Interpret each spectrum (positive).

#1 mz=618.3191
80.0501 28
95.0496 9
97.0652 14 C6H9O+
129.0703 11 C10H9+
132.0808 16 C9H10N+
133.0889 13
155.0857 11 C12H11+
168.1019 10 C9H14NO2+
206.0732 15 C10H9FN3O+
208.0888 100 C10H11FN3O+
296.1414 14 C14H19FN3O3+
582.2971 23 C33H38N6O4+•
600.3097 37 C33H39FN7O3+
618.3185 81 C33H41FN7O4+ precursor
-> Level 4: C33H40FN7O4 | [M+H]+. RT 9.4 min.

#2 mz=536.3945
81.0705 4 C6H9+
93.0704 4 C7H9+
95.0860 8 C7H11+
104.1074 7 C5H14NO+
107.0858 4 C8H11+
119.0859 4 C9H11+
121.1014 5
156.1021 7 C8H14NO2+
324.2532 6 C19H34NO3+
444.3474 14 C28H46NO3+
462.3580 7 C28H48NO4+
500.3739 10 C31H50NO4+
518.3842 35 C31H52NO5+
536.3951 100 C31H54NO6+ precursor
-> The ion is C31H54NO6+. RT 9.4 min.

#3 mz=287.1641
81.0705 23 C6H9+
95.0861 32 C7H11+
107.0859 23 C8H11+
119.0858 23 C9H11+
121.1015 23
145.1014 30
149.0599 50 C9H9O2+
159.1170 20 C12H15+
201.1640 22 C15H21+
227.1430 26 C16H19O+
237.1848 34
241.1581 26
269.1541 27 C18H21O2+
287.1646 100 C18H23O3+ precursor
-> The ion is C18H23O3+. RT 9.2 min.

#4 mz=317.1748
107.0859 12 C8H11+
109.0650 11 C7H9O+
119.0858 16 C9H11+
133.1013 16
137.0600 12 C8H9O2+
145.1011 11
159.1167 14 C12H15+
171.1170 13 C13H15+
179.0704 11 C10H11O3+
257.1536 18 C17H21O2+
271.1696 26 C18H23O2+
299.1643 25 C19H23O3+
299.1998 15
317.1748 100 C19H25O4+ precursor
-> Likely formula C19H24O4 ([M+H]+, ion C19H25O4+). RT 9.1 min.

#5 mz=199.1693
79.0549 11 C6H7+
81.0705 35 C6H9+
85.0654 63 C5H9O+
93.0704 21 C7H9+
95.0860 21 C7H11+
97.1017 11 C7H13+
99.0809 16 C6H11O+
107.0859 36 C8H11+
109.1015 100 C8H13+
121.1014 24
123.1171 16 C9H15+
163.1482 27 C12H19+
181.1587 33 C12H21O+
199.1690 67 C12H23O2+ precursor
-> The ion is C12H23O2+. RT 9.0 min.

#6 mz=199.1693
79.0548 14 C6H7+
81.0705 95 C6H9+
83.0861 18 C6H11+
85.0653 27 C5H9O+
93.0704 29 C7H9+
95.0860 31 C7H11+
99.0808 13 C6H11O+
107.0859 52 C8H11+
109.1015 46 C8H13+
121.1014 34
123.1170 38 C9H15+
135.1169 11 C10H15+
163.1480 42 C12H19+
199.1692 100 C12H23O2+ precursor
-> The ion is C12H23O2+. RT 8.8 min.

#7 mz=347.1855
81.0705 28 C6H9+
95.0861 24 C7H11+
107.0858 24 C8H11+
109.1016 20 C8H13+
121.1012 26
133.1012 21
135.0805 27 C9H11O+
269.1541 31 C18H21O2+
283.1697 37 C19H23O2+
287.1647 25 C18H23O3+
301.1794 54
311.1639 29 C20H23O3+
329.1747 61 C20H25O4+
347.1851 100 C20H27O5+ precursor
-> The ion is C20H27O5+. RT 8.8 min.

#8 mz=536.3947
81.0706 6 C6H9+
93.0706 6 C7H9+
95.0860 10 C7H11+
107.0858 7 C8H11+
119.0859 7 C9H11+
121.1014 7
133.1018 6
156.1026 6 C8H14NO2+
324.2526 9
444.3466 15
462.3561 7
500.3752 9 C31H50NO4+
518.3844 33 C31H52NO5+
536.3940 100 C31H54NO6+ precursor
-> The ion is C31H54NO6+. RT 9.1 min.

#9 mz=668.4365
95.0860 3 C7H11+
110.0968 2 C7H12N+
113.0964 2 C7H13O+
156.1019 5 C8H14NO2+
210.1850 2 C13H24NO+
238.1800 6 C14H24NO2+
294.2065 3 C17H28NO3+
312.2171 3 C17H30NO4+
426.3360 3
444.3471 4 C28H46NO3+
500.3738 6 C31H50NO4+
518.3838 10 C31H52NO5+
536.3946 21 C31H54NO6+
668.4367 100 C36H62NO10+ precursor
-> Ion formula probably C36H62NO10+. RT 9.1 min.

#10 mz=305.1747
83.0861 7 C6H11+
107.0859 10 C8H11+
109.0651 12 C7H9O+
121.1015 9
145.1013 6
151.0754 17 C9H11O2+
159.1171 6 C12H15+
203.1067 7 C13H15O2+
205.1224 9 C13H17O2+
245.1536 7 C16H21O2+
259.1695 8 C17H23O2+
263.1641 10 C16H23O3+
287.1644 24 C18H23O3+
305.1748 100 C18H25O4+ precursor
-> The ion is C18H25O4+. RT 9.1 min.

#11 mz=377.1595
119.0858 11 C9H11+
147.0804 8 C10H11O+
197.0961 11 C14H13O+
225.0909 17 C15H13O2+
227.1066 10 C15H15O2+
239.1069 14 C16H15O2+
243.1013 11 C15H15O3+
267.1018 17 C17H15O3+
285.1123 17 C17H17O4+
299.1277 16 C18H19O4+
303.1229 8 C17H19O5+
313.1071 9 C18H17O5+
345.1332 100 C19H21O6+
377.1557 15
-> The ion is C20H25O7+. RT 9.3 min.

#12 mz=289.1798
109.0652 10 C7H9O+
121.1015 14
149.0598 86 C9H9O2+
149.0961 16 C10H13O+
151.0754 13 C9H11O2+
173.0960 8 C12H13O+
177.0910 10 C11H13O2+
187.1117 8 C13H15O+
189.1275 11 C13H17O+
191.1067 25 C12H15O2+
213.1275 8 C15H17O+
229.1585 12 C16H21O+
271.1691 60 C18H23O2+
289.1795 100 C18H25O3+ precursor
-> The ion is C18H25O3+. RT 9.0 min.

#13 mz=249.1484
119.0859 19 C9H11+
133.1013 18
135.0806 50 C9H11O+
143.0855 18 C11H11+
147.1170 18 C11H15+
161.0961 15 C11H13O+
171.1168 60 C13H15+
175.1120 15 C12H15O+
189.1274 63 C13H17O+
205.1224 17 C13H17O2+
217.1224 100 C14H17O2+
231.1380 38 C15H19O2+
231.1777 28
249.1489 39 C15H21O3+ precursor
-> The ion is C15H21O3+. RT 9.2 min.

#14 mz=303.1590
107.0860 40 C8H11+
109.0651 19 C7H9O+
125.0963 32 C8H13O+
145.1011 19
171.1165 20 C13H15+
179.0705 34 C10H11O3+
201.1274 19 C14H17O+
225.1272 19 C16H17O+
243.1379 30 C16H19O2+
257.1539 33 C17H21O2+
268.1988 29
285.1488 51 C18H21O3+
285.1850 29
303.1590 100 C18H23O4+ precursor
-> The ion is C18H23O4+. RT 8.9 min.

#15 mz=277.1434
105.0703 25 C8H9+
107.0859 31 C8H11+
161.0962 26 C11H13O+
171.1171 25 C13H15+
171.1381 30
189.0908 31 C12H13O2+
203.1069 33 C13H15O2+
217.1222 46 C14H17O2+
219.1018 45 C13H15O3+
231.1379 58 C15H19O2+
235.1689 27
259.1315 41
259.1715 32
277.1440 100 C16H21O4+ precursor
-> The ion is C16H21O4+. RT 9.1 min.

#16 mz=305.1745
107.0859 25 C8H11+
109.0651 28 C7H9O+
145.1011 20
149.0962 40 C10H13O+
151.0755 20 C9H11O2+
157.1014 22 C12H13+
159.1168 24 C12H15+
161.0962 23 C11H13O+
171.1169 21 C13H15+
245.1535 32 C16H21O2+
259.1693 32 C17H23O2+
269.1543 22 C18H21O2+
287.1644 51 C18H23O3+
305.1746 100 C18H25O4+ precursor
-> The ion is C18H25O4+. RT 9.0 min.

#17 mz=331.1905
93.0704 18 C7H9+
95.0860 17 C7H11+
105.0703 17 C8H9+
107.0859 24 C8H11+
119.0858 17 C9H11+
133.1014 20
157.1014 17 C12H13+
159.1167 19 C12H15+
229.1220 22 C15H17O2+
267.1744 19 C19H23O+
271.1691 20 C18H23O2+
285.1849 22 C19H25O2+
313.1801 41 C20H25O3+
331.1903 100 C20H27O4+ precursor
-> The ion is C20H27O4+. RT 9.0 min.

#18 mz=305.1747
107.0859 28 C8H11+
109.0652 25 C7H9O+
119.0858 18 C9H11+
133.1013 18
145.1013 21
151.0754 24 C9H11O2+
157.1012 21 C12H13+
159.1169 23 C12H15+
203.1071 17 C13H15O2+
227.1428 22 C16H19O+
245.1537 31 C16H21O2+
259.1693 30 C17H23O2+
287.1647 66 C18H23O3+
305.1749 100 C18H25O4+ precursor
-> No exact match. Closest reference: parthenolide, C=C1C(=O)OC2C1CCC(C)=CCCC1(C)OC21 ([M+H]+ 249.1485), shifted by +56.0262 (+C3H4O). (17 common, 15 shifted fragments) So [M+H]+ of C18H24O4. Treat the relationship as a lead only. RT 8.9 min.

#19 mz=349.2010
95.0861 26 C7H11+
107.0859 33 C8H11+
119.0859 24 C9H11+
145.1010 24
151.0754 23 C9H11O2+
203.1068 25 C13H15O2+
229.1223 24 C15H17O2+
245.1539 36 C16H21O2+
257.1539 39 C17H21O2+
285.1849 38 C19H25O2+
303.1949 26
313.1797 31 C20H25O3+
331.1901 54 C20H27O4+
349.2007 100 C20H29O5+ precursor
-> Likely formula C20H28O5 ([M+H]+, ion C20H29O5+). RT 8.8 min.

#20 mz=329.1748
91.0548 18 C7H7+
95.0496 10 C6H7O+
119.0858 13 C9H11+
133.1013 12
135.0804 12 C9H11O+
149.0598 34 C9H9O2+
163.0753 27 C10H11O2+
191.0703 100 C11H11O3+
223.1480 9 C17H19+
269.1540 21 C18H21O2+
283.1688 17
293.1533 9
311.1647 39 C20H23O3+
329.1742 59 C20H25O4+ precursor
-> The ion is C20H25O4+. RT 9.1 min.

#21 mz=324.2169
95.0860 7 C7H11+
97.0652 12 C6H9O+
109.0651 7 C7H9O+
113.0963 23 C7H13O+
151.0754 9 C9H11O2+
151.1116 3
155.1066 100 C9H15O2+
163.1117 3
173.0961 2
193.1587 3
205.1222 6 C13H17O2+
231.1378 10 C15H19O2+
249.1483 8 C15H21O3+
307.1893 2
-> The ion is C18H30NO4+. RT 9.2 min.

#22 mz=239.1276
107.0859 3
109.0652 4 C7H9O+
119.0858 3
121.1013 3
123.0807 6 C8H11O+
123.1171 3
137.0963 6 C9H13O+
147.1168 3
165.0911 100 C10H13O2+
179.1067 3
183.1017 3
207.1016 7 C12H15O3+
221.1531 5
239.1261 12 C13H19O4+ precursor
-> Likely formula C13H18O4 ([M+H]+, ion C13H19O4+). RT 9.1 min.

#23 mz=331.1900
107.0861 15 C8H11+
109.1016 27 C8H13+
111.1172 21 C8H15+
119.0858 15 C9H11+
123.0444 22 C7H7O2+
133.1016 15
159.0806 27 C11H11O+
185.0959 18 C13H13O+
211.1121 14 C15H15O+
225.1632 15
271.1700 16 C18H23O2+
285.1854 20 C19H25O2+
313.1804 38 C20H25O3+
331.1909 100 C20H27O4+ precursor
-> The ion is C20H27O4+. RT 8.9 min.

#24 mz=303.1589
95.0496 12 C6H7O+
109.0651 13 C7H9O+
109.1015 11 C8H13+
123.0806 10 C8H11O+
137.0598 69 C8H9O2+
137.0961 100 C9H13O+
165.0546 66 C9H9O3+
193.0860 10 C11H13O3+
219.0660 15 C12H11O4+
219.1013 32 C13H15O3+
232.1459 10
257.1538 10 C17H21O2+
285.1488 14 C18H21O3+
303.1593 65 C18H23O4+ precursor
-> The ion is C18H23O4+. RT 9.2 min.

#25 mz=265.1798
107.0859 15 C8H11+
121.1014 11
135.0806 11 C9H11O+
145.1012 18
149.0963 10 C10H13O+
159.1169 18 C12H15+
163.1118 35 C11H15O+
191.1067 10 C12H15O2+
193.1223 11 C12H17O2+
201.1638 13 C15H21+
219.1743 33 C15H23O+
229.1586 13 C16H21O+
247.1692 39 C16H23O2+
265.1798 100 C16H25O3+ precursor
-> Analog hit: 6-Oxocativic acid | CC1=CC(=O)C2C(C)(C)CCCC2(C)C1CCC(C)CC(=O)O | [M+H]+ | delta -56.0626 | -C4H8. (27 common, 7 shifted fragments) Likely C16H24O3, observed as [M+H]+. The scaffold is a hypothesis. RT 9.0 min.

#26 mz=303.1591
105.0703 32 C8H9+
107.0860 23 C8H11+
119.0858 27 C9H11+
133.1015 27
143.0856 33 C11H11+
149.0962 69 C10H13O+
157.1015 30 C12H13+
171.1170 27 C13H15+
197.1324 45 C15H17+
243.1376 34 C16H19O2+
257.1536 53 C17H21O2+
285.1489 55 C18H21O3+
285.1849 33
303.1591 100 C18H23O4+ precursor
-> The ion is C18H23O4+. RT 9.0 min.

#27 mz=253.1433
95.0859 9 C7H11+
107.0859 11 C8H11+
109.0650 10 C7H9O+
109.1016 9 C8H13+
119.0858 11 C9H11+
121.1013 9
135.0804 12 C9H11O+
151.0754 15 C9H11O2+
159.1171 10 C12H15+
175.1481 10 C13H19+
193.1224 100 C12H17O2+
217.1588 22
235.1692 22
253.1438 12 C14H21O4+ precursor
-> Likely formula C14H20O4 ([M+H]+, ion C14H21O4+). RT 8.9 min.

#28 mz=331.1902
93.0703 19 C7H9+
95.0860 20 C7H11+
107.0859 22 C8H11+
119.0859 21 C9H11+
133.1011 20
157.1016 21 C12H13+
171.1171 18 C13H15+
183.1168 18 C14H15+
267.1745 20 C19H23O+
271.1695 27 C18H23O2+
285.1850 29 C19H25O2+
295.1697 18 C20H23O2+
313.1801 60 C20H25O3+
331.1898 100 C20H27O4+ precursor
-> The ion is C20H27O4+. RT 9.2 min.

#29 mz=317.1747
81.0705 25 C6H9+
93.0704 29 C7H9+
95.0861 22 C7H11+
107.0861 22 C8H11+
109.1016 30 C8H13+
119.0858 25 C9H11+
157.1011 26 C12H13+
171.1170 23 C13H15+
173.0962 21 C12H13O+
183.1167 20 C14H15+
257.1539 24 C17H21O2+
271.1696 41 C18H23O2+
299.1649 43 C19H23O3+
317.1752 100 C19H25O4+ precursor
-> The ion is C19H25O4+. RT 9.0 min.

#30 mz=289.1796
145.1012 18
151.0753 29 C9H11O2+
159.1168 19 C12H15+
171.1170 17 C13H15+
173.0962 25 C12H13O+
187.1120 20 C13H15O+
225.2042 37
229.1586 23 C16H21O+
231.1378 23 C15H19O2+
240.1678 18
243.1378 19 C16H19O2+
243.1745 25 C17H23O+
271.1697 44 C18H23O2+
289.1804 100 C18H25O3+ precursor
-> The ion is C18H25O3+. RT 8.9 min.

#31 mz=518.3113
80.0501 40 C5H6N+
82.0658 24 C5H8N+
97.0653 39 C6H9O+
140.0706 27 C7H10NO2+
184.0734 40 C9H12O4+•
185.0771 18
186.0778 11
194.1177 10 C11H16NO2+
254.1383 8
327.1955 7 C21H27O3+
422.2691 9 C27H36NO3+
440.2798 23 C27H38NO4+
500.3010 73 C29H42NO6+
518.3118 100 C29H44NO7+ precursor
-> Ion C29H44NO7+; neutral C29H43NO7, RDBE 9; structure open. RT 9.4 min.

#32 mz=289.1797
109.0652 19 C7H9O+
119.0859 18 C9H11+
133.1013 21
145.1013 19
151.0754 59 C9H11O2+
159.1169 19 C12H15+
171.1170 17 C13H15+
187.1118 23 C13H15O+
229.1225 21 C15H17O2+
229.1582 19
243.1742 45 C17H23O+
271.1692 42 C18H23O2+
272.1938 53
289.1797 100 C18H25O3+ precursor
-> The ion is C18H25O3+. RT 9.3 min.

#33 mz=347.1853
81.0706 35 C6H9+
93.0704 29 C7H9+
95.0861 33 C7H11+
121.0651 26 C8H9O+
133.1013 30
135.0804 28 C9H11O+
157.1013 27 C12H13+
171.1164 26 C13H15+
211.1808 53
287.1641 30 C18H23O3+
301.1800 31 C19H25O3+
311.1632 32
329.1745 69 C20H25O4+
347.1846 100 C20H27O5+ precursor
-> The ion is C20H27O5+. RT 9.0 min.

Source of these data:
Source given for the study: environmental samples
MS platform: Q Exactive
Preparation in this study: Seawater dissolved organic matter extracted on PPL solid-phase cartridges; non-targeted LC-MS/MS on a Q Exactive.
Extract: PPL solid-phase extraction
Setting: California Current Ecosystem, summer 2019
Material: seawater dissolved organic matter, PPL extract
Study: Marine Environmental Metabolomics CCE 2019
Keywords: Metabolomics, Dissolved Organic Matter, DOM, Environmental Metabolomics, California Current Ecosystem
